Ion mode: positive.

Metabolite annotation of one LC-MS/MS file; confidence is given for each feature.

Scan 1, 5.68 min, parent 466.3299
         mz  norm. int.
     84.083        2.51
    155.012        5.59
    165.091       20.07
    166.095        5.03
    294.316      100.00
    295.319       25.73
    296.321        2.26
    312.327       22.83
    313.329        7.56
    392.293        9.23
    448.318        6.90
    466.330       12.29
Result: Likely formula C23H48NO6P ([M+H]+, ion C23H49NO6P+).
Peak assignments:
466.330: C23H49NO6P+ precursor
392.293: C20H43NO4P+ (loss of C3H6O2)
312.327: C20H42NO+
294.316: C20H40N+
165.091: C10H13O2+
155.012: C3H8O5P+
Possible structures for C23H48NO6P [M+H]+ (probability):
CCCCCCCCC=CCCCCCCCCNCCOP(=O)(O)OCC(O)CO (in silico) 9%
none of these 91%

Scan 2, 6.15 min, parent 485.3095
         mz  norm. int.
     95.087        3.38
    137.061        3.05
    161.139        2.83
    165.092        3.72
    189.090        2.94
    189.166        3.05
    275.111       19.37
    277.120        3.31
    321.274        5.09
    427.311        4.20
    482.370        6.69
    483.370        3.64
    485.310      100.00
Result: No annotation.

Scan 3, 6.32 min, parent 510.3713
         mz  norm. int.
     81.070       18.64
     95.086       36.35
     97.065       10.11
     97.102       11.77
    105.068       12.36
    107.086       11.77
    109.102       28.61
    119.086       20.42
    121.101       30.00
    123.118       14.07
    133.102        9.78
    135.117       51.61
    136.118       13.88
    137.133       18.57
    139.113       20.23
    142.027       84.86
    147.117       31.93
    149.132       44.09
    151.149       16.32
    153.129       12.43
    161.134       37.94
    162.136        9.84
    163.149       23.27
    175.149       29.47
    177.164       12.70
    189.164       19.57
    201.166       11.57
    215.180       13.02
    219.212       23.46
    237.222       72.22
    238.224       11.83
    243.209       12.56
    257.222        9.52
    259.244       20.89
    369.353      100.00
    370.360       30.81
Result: C29H52NO4P, [M+H]+: CC(C)CCCC(C)C1CCC2C3CC=C4CC(OP(=O)(O)OCCN)CCC4(C)C3CCC12C or an isomer (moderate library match).
Peak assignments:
369.353: C27H45+
259.244: C19H31+
219.212: C16H27+
215.180: C16H23+
189.164: C14H21+
175.149: C13H19+
163.149: C12H19+
161.134: C12H17+
151.149: C11H19+
149.132: C11H17+
147.117: C11H15+
142.027: C2H9NO4P+
137.133: C10H17+
135.117: C10H15+
133.102: C10H13+
123.118: C9H15+
121.101: C9H13+
119.086: C9H11+
109.102: C8H13+
107.086: C8H11+
97.102: C7H13+
95.086: C7H11+
81.070: C6H9+
